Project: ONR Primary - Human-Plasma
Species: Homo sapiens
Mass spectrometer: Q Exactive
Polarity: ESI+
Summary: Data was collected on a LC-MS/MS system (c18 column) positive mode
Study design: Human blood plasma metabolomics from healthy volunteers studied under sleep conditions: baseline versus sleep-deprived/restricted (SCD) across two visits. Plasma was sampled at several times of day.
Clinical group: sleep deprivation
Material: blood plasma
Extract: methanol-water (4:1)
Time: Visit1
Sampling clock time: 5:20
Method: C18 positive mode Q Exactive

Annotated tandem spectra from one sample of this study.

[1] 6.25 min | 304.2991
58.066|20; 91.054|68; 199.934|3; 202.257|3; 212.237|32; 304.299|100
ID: Benzododecinium, CCCCCCCCCCCC[N+](C)(C)Cc1ccccc1 or a close isomer (C21H38N, [M]+). Class: Benzene and substituted derivatives. Estimated probability 0.97.
Assigned peaks: 304.299: C21H38N+ (precursor) | 212.237: C14H30N+ (C7H8 lost) | 91.054: C7H7+ | 58.066: C3H8N+
Ranked candidates for C21H38N [M]+: Benzododecinium, CCCCCCCCCCCC[N+](C)(C)Cc1ccccc1 97% | something else 3%

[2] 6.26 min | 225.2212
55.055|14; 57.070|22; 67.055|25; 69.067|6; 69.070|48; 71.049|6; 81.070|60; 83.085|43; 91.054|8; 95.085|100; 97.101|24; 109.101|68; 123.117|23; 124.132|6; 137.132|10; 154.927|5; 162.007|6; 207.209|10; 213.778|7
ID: The ion is C15H29O+. Estimated probability 1.00.
Assigned peaks: 137.132: C10H17+ (C5H12O lost) | 123.117: C9H15+ | 109.101: C8H13+ | 97.101: C7H13+ | 95.085: C7H11+ | 83.085: C6H11+ | 81.070: C6H9+ | 71.049: C4H7O+ | 69.070: C5H9+ | 67.055: C5H7+ | 57.070: C4H9+ | 55.055: C4H7+

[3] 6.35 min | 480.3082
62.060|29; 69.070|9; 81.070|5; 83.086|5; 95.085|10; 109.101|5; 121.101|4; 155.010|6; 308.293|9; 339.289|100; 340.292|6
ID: [M+H]+ of LPE 18:1, C23H46NO7P (rule-based lipid annotation).
Assigned peaks: 339.289: C21H39O3+ | 308.293: C20H38NO+ | 155.010: C3H8O5P+ | 121.101: C9H13+ | 109.101: C8H13+ | 95.085: C7H11+ | 83.086: C6H11+ | 81.070: C6H9+ | 69.070: C5H9+ | 62.060: C2H8NO+

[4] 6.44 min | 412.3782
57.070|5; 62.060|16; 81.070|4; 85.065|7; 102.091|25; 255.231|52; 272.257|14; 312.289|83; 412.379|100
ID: C25H50NO3+; most likely C25H49NO3 as [M+H]+. No structure assigned. Class: Fatty Acyls. Estimated probability 0.89.
Assigned peaks: 412.379: C25H50NO3+ (precursor) | 312.289: C19H38NO2+ | 272.257: C16H34NO2+ | 255.231: C16H31O2+ | 102.091: C5H12NO+ | 85.065: C5H9O+ | 81.070: C6H9+ | 62.060: C2H8NO+ | 57.070: C4H9+
Ranked candidates for C25H49NO3 [M+H]+: CCCCCCCCCCCCCC(=O)OCCN1C(C)(C)CC(O)CC1(C)C (in silico) 18% | something else 82%

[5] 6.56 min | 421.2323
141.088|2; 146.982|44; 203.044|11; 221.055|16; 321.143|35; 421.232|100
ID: C18H39NaO7P+; most likely C18H39O7P as [M+Na]+. No structure assigned. Estimated probability 1.00.
Assigned peaks: 421.232: C18H39NaO7P+ (precursor) | 321.143: C12H27NaO6P+ | 221.055: C6H15NaO5P+ | 203.044: C6H13NaO4P+ | 146.982: C2H5NaO4P+ | 141.088: C6H14NaO2+
Ranked candidates for C18H39O7P [M+Na]+: Tri(butoxyethyl)phosphate, CCCCOCCOP(=O)(OCCOCCCC)OCCOCCCC 17% | something else 83%

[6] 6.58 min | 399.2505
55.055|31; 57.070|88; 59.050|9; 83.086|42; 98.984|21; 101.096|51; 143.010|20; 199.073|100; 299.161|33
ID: Tri(butoxyethyl)phosphate, CCCCOCCOP(=O)(OCCOCCCC)OCCOCCCC; C18H39O7P, [M+H]+. No standard was run. Estimated probability 0.97.
Assigned peaks: 299.161: C12H28O6P+ | 199.073: C6H16O5P+ | 143.010: C2H8O5P+ | 101.096: C6H13O+ | 98.984: H4O4P+ | 83.086: C6H11+ | 59.050: C3H7O+ | 57.070: C4H9+ | 55.055: C4H7+
Ranked candidates for C18H39O7P [M+H]+: Tri(butoxyethyl)phosphate, CCCCOCCOP(=O)(OCCOCCCC)OCCOCCCC 97% | something else 3%

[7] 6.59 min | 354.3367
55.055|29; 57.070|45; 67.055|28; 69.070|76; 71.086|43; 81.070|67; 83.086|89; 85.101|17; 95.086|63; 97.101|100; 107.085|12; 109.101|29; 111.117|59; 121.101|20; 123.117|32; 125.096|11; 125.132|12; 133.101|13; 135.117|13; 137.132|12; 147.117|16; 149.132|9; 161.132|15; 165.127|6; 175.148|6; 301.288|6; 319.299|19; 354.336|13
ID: Level 3: related to FA 22:1 amide, with +O (+15.9949 Da). Ion C22H44NO2+, neutral C22H43NO2. Probably an extra oxygen (hydroxylated or oxidized form); the site is not known. The formula is firmer than the structure.
Assigned peaks: 354.336: C22H44NO2+ (precursor) | 319.299: C22H39O+ (H2O + NH3 lost) | 165.127: C11H17O+ | 149.132: C11H17+ | 137.132: C10H17+ | 135.117: C10H15+ | 125.132: C9H17+ | 125.096: C8H13O+ | 123.117: C9H15+ | 121.101: C9H13+ | 111.117: C8H15+ | 109.101: C8H13+ | 107.085: C8H11+ | 97.101: C7H13+ | 95.086: C7H11+ | 85.101: C6H13+ | 83.086: C6H11+ | 81.070: C6H9+ | 71.086: C5H11+ | 69.070: C5H9+ | 67.055: C5H7+ | 57.070: C4H9+ | 55.055: C4H7+

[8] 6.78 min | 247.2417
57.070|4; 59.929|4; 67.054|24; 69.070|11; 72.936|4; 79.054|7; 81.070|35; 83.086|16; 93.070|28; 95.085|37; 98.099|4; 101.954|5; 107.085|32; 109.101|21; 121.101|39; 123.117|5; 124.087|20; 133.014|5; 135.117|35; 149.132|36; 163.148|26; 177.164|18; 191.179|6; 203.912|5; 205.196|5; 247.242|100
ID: The ion is C18H31+. Estimated probability 1.00.
Assigned peaks: 247.242: C18H31+ (precursor) | 191.179: C14H23+ (C4H8 lost) | 177.164: C13H21+ (C5H10 lost) | 163.148: C12H19+ (C6H12 lost) | 149.132: C11H17+ (C7H14 lost) | 135.117: C10H15+ | 123.117: C9H15+ | 121.101: C9H13+ | 109.101: C8H13+ | 107.085: C8H11+ | 95.085: C7H11+ | 93.070: C7H9+ | 83.086: C6H11+ | 81.070: C6H9+ | 79.054: C6H7+ | 69.070: C5H9+ | 67.054: C5H7+ | 57.070: C4H9+

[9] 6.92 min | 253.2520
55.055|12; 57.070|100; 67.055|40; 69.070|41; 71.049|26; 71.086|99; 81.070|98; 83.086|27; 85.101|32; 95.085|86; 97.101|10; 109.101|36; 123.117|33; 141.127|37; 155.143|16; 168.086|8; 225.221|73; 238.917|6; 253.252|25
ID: The ion is C17H33O+. Estimated probability 0.98.
Assigned peaks: 253.252: C17H33O+ (precursor) | 225.221: C15H29O+ (C2H4 lost) | 155.143: C10H19O+ (C7H14 lost) | 141.127: C9H17O+ | 123.117: C9H15+ | 109.101: C8H13+ | 97.101: C7H13+ | 95.085: C7H11+ | 85.101: C6H13+ | 83.086: C6H11+ | 81.070: C6H9+ | 71.086: C5H11+ | 71.049: C4H7O+ | 69.070: C5H9+ | 67.055: C5H7+ | 57.070: C4H9+ | 55.055: C4H7+
Ranked candidates for C17H34O2 [M+H-H2O]+: 4-hydroxyheptadecan-6-one, CCCCCCCCCCCC(=O)CC(O)CCC 17% | FA 17:0, CCCCCCCCCCCCCCCCC(=O)O 3% | 1-hydroxyheptadecan-4-one, CCCCCCCCCCCCCC(=O)CCCO 3% | something else 77%

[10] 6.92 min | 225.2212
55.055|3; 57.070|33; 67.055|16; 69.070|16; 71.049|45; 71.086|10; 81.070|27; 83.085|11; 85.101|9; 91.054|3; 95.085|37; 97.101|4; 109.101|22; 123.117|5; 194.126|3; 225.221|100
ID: The ion is C15H29O+. Estimated probability 1.00.
Assigned peaks: 225.221: C15H29O+ (precursor) | 123.117: C9H15+ | 109.101: C8H13+ | 97.101: C7H13+ | 95.085: C7H11+ | 85.101: C6H13+ | 83.085: C6H11+ | 81.070: C6H9+ | 71.086: C5H11+ | 71.049: C4H7O+ | 69.070: C5H9+ | 67.055: C5H7+ | 57.070: C4H9+ | 55.055: C4H7+

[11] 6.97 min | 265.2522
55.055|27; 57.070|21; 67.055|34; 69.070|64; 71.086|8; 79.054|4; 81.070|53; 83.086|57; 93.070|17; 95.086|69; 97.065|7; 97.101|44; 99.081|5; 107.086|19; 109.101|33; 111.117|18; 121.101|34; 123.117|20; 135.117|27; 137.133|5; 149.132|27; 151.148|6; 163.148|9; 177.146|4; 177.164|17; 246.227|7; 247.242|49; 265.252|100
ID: FA 18:1, C18H34O2, [M+H-H2O]+ (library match). Double-bond position and branching are not determined.
Assigned peaks: 265.252: C18H33O+ (precursor) | 247.242: C18H31+ (H2O lost) | 177.164: C13H21+ (C5H12O lost) | 163.148: C12H19+ | 151.148: C11H19+ | 149.132: C11H17+ | 137.133: C10H17+ | 135.117: C10H15+ | 123.117: C9H15+ | 121.101: C9H13+ | 111.117: C8H15+ | 109.101: C8H13+ | 107.086: C8H11+ | 99.081: C6H11O+ | 97.101: C7H13+ | 97.065: C6H9O+ | 95.086: C7H11+ | 93.070: C7H9+ | 83.086: C6H11+ | 81.070: C6H9+ | 79.054: C6H7+ | 71.086: C5H11+ | 69.070: C5H9+ | 67.055: C5H7+ | 57.070: C4H9+ | 55.055: C4H7+

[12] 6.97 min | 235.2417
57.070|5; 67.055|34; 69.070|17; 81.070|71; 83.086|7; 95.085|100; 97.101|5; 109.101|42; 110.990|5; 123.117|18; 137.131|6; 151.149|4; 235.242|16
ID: The ion is C17H31+. Estimated probability 1.00.
Assigned peaks: 235.242: C17H31+ (precursor) | 151.149: C11H19+ (C6H12 lost) | 137.131: C10H17+ (C7H14 lost) | 123.117: C9H15+ | 109.101: C8H13+ | 97.101: C7H13+ | 95.085: C7H11+ | 83.086: C6H11+ | 81.070: C6H9+ | 69.070: C5H9+ | 67.055: C5H7+ | 57.070: C4H9+
Ranked candidates: heptadeca-8,10-dien-7-ol, CCCCCCC=CC=CC(O)CCCCCC as [M+H-H2O]+ 14% | heptadeca-9,11-dien-8-ol, CCCCCC=CC=CC(O)CCCCCCC as [M+H-H2O]+ 14% | heptadeca-7,9-dien-6-ol, CCCCCCCC=CC=CC(O)CCCCC as [M+H-H2O]+ 13% | 3Z,6Z,9Z-Heptadecatriene, CCC=CCC=CCC=CCCCCCCC as [M+H]+ 8% | something else 51%

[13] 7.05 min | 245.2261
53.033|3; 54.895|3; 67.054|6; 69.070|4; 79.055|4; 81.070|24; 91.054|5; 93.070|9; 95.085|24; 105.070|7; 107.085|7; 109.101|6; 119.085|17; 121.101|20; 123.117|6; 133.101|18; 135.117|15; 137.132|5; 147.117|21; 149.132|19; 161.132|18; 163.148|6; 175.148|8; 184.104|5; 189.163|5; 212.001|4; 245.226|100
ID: The ion is C18H29+. Estimated probability 1.00.
Assigned peaks: 245.226: C18H29+ (precursor) | 189.163: C14H21+ (C4H8 lost) | 175.148: C13H19+ (C5H10 lost) | 163.148: C12H19+ (C6H10 lost) | 161.132: C12H17+ (C6H12 lost) | 149.132: C11H17+ (C7H12 lost) | 147.117: C11H15+ (C7H14 lost) | 137.132: C10H17+ | 135.117: C10H15+ | 133.101: C10H13+ | 123.117: C9H15+ | 121.101: C9H13+ | 119.085: C9H11+ | 109.101: C8H13+ | 107.085: C8H11+ | 105.070: C8H9+ | 95.085: C7H11+ | 93.070: C7H9+ | 91.054: C7H7+ | 81.070: C6H9+ | 79.055: C6H7+ | 69.070: C5H9+ | 67.054: C5H7+

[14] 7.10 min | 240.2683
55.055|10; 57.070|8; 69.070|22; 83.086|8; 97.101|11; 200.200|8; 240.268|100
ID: The ion is C16H34N+. Estimated probability 1.00.
Assigned peaks: 240.268: C16H34N+ (precursor) | 97.101: C7H13+ | 83.086: C6H11+ | 69.070: C5H9+ | 57.070: C4H9+ | 55.055: C4H7+

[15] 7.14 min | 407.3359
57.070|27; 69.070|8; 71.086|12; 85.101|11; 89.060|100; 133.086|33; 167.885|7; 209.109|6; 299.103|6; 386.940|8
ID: [M+H]+ of C22H46O6. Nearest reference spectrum Laureth-5, CCCCCCCCCCCCOCCOCCOCCOCCOCCO; the fit is partial, so an isomer is as likely. The spectrum does not place double bonds or branches.
Assigned peaks: 85.101: C6H13+ | 71.086: C5H11+ | 69.070: C5H9+ | 57.070: C4H9+

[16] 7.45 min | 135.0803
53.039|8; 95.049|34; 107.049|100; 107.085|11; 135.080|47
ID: The ion is C9H11O+. Class: Phenol ethers. Estimated probability 1.00.
Assigned peaks: 135.080: C9H11O+ (precursor) | 107.085: C8H11+ (CO lost) | 107.049: C7H7O+ (C2H4 lost) | 95.049: C6H7O+ (C3H4 lost) | 53.039: C4H5+ (C5H6O lost)

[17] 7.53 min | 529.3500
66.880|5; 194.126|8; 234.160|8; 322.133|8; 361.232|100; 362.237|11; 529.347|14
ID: Unknown.

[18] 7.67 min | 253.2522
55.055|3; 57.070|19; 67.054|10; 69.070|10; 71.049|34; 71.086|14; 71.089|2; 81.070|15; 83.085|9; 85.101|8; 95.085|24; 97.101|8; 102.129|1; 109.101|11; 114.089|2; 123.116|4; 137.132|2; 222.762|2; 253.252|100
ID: The ion is C17H33O+. Estimated probability 1.00.
Assigned peaks: 253.252: C17H33O+ (precursor) | 137.132: C10H17+ | 123.116: C9H15+ | 109.101: C8H13+ | 97.101: C7H13+ | 95.085: C7H11+ | 85.101: C6H13+ | 83.085: C6H11+ | 81.070: C6H9+ | 71.086: C5H11+ | 71.049: C4H7O+ | 69.070: C5H9+ | 67.054: C5H7+ | 57.070: C4H9+ | 55.055: C4H7+

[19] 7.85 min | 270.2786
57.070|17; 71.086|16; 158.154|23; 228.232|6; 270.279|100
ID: C17H36NO+; most likely C17H35NO as [M+H]+. No structure assigned. Estimated probability 0.97.
Assigned peaks: 270.279: C17H36NO+ (precursor) | 228.232: C14H30NO+ (C3H6 lost) | 158.154: C9H20NO+ | 71.086: C5H11+ | 57.070: C4H9+
Ranked candidates for C17H35NO [M+H]+: N,N-bis(2-ethylhexyl)formamide, CCCCC(CC)CN(C=O)CC(CC)CCCC 28% | N,N-dioctylformamide, CCCCCCCCN(C=O)CCCCCCCC 6% | N-octylnonanamide, CCCCCCCCNC(=O)CCCCCCCC 4% | something else 62%

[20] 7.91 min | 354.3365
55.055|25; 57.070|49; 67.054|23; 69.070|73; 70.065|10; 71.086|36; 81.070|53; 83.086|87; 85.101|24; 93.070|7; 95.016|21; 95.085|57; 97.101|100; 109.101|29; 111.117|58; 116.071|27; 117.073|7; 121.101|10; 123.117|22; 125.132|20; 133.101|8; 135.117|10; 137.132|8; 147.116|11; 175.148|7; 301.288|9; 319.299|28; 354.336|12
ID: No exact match. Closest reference: FA 22:1 amide ([M+H]+ 338.3417), shifted by +15.9949 (+O). So [M+H]+ of C22H43NO2. The formula is firmer than the structure.
Assigned peaks: 354.336: C22H44NO2+ (precursor) | 319.299: C22H39O+ (H2O + NH3 lost) | 137.132: C10H17+ | 135.117: C10H15+ | 125.132: C9H17+ | 123.117: C9H15+ | 121.101: C9H13+ | 116.071: C5H10NO2+ | 111.117: C8H15+ | 109.101: C8H13+ | 97.101: C7H13+ | 95.085: C7H11+ | 93.070: C7H9+ | 85.101: C6H13+ | 83.086: C6H11+ | 81.070: C6H9+ | 71.086: C5H11+ | 69.070: C5H9+ | 67.054: C5H7+ | 57.070: C4H9+ | 55.055: C4H7+
